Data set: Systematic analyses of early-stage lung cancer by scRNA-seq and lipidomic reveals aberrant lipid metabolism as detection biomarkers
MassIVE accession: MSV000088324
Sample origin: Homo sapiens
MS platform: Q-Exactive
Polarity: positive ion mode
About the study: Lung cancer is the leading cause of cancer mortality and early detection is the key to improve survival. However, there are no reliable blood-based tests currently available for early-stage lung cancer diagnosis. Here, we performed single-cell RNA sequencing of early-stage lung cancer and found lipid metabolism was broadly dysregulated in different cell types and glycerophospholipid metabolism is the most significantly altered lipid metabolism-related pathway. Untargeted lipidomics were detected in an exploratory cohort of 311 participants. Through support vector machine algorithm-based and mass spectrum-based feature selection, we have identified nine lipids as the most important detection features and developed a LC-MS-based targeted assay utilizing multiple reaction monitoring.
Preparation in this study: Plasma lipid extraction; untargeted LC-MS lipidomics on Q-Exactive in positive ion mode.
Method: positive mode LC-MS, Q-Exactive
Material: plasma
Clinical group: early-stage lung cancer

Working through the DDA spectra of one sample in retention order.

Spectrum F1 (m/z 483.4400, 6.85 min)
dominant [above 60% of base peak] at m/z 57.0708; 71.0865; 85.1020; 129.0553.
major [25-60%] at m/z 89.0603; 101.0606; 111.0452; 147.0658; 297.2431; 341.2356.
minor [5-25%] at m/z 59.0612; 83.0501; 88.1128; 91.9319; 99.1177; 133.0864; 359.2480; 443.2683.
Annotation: Ion C30H59O4+, likely [M+H]+ of C30H58O4; structure open. Likely class: Fatty Acyls. Estimated probability 0.96.
Ranked candidates for C30H58O4 [M+H]+: bis(10-methylundecyl) hexanedioate, CC(C)CCCCCCCCCOC(=O)CCCCC(=O)OCCCCCCCCCC(C)C, p=0.24; didodecyl hexanedioate, CCCCCCCCCCCCOC(=O)CCCCC(=O)OCCCCCCCCCCCC, p=0.09; bis(2-ethyldecyl) hexanedioate, CCCCCCCCC(CC)COC(=O)CCCCC(=O)OCC(CC)CCCCCCCC, p=0.05; bis(2-butyloctyl) hexanedioate, CCCCCCC(CCCC)COC(=O)CCCCC(=O)OCC(CCCC)CCCCCC, p=0.04; not listed, p=0.58
Assigned peaks: 297.2431 C18H33O3+; 147.0658 C6H11O4+; 129.0553 C6H9O3+; 111.0452 C6H7O2+; 101.0606 C5H9O2+; 99.1177 C7H15+; 85.1020 C6H13+; 83.0501 C5H7O+; 71.0865 C5H11+; 57.0708 C4H9+

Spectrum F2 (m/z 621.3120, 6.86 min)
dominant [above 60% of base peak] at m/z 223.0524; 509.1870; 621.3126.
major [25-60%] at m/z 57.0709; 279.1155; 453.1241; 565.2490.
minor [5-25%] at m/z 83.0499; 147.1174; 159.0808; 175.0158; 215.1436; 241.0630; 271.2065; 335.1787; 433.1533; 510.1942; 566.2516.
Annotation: Ion formula C33H51O7P2+; adduct and structure open. Likely class: Benzene and substituted derivatives. Estimated probability 0.98.
Assigned peaks: 621.3126 C33H51O7P2+ (precursor); 565.2490 C29H43O7P2+; 510.1942 C25H36O7P2+•; 509.1870 C25H35O7P2+; 453.1241 C21H27O7P2+; 271.2065 C19H27O+; 241.0630 C11H14O4P+; 215.1436 C15H19O+; 175.0158 C6H8O4P+; 159.0808 C11H11O+; 147.1174 C11H15+; 83.0499 C5H7O+; 57.0709 C4H9+

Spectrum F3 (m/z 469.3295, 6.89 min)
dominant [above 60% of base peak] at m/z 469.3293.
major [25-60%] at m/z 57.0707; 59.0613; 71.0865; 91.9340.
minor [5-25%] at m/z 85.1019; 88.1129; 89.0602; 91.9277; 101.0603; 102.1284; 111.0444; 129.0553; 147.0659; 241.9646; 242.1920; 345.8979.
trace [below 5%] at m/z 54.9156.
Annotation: Ion formula C28H46NaO4+; adduct and structure open. This ion alone may not settle the call. Estimated probability 0.90.
Assigned peaks: 469.3293 C28H46NaO4+ (precursor); 147.0659 C6H11O4+; 129.0553 C6H9O3+; 111.0444 C6H7O2+; 101.0603 C5H9O2+; 85.1019 C6H13+; 71.0865 C5H11+; 57.0707 C4H9+
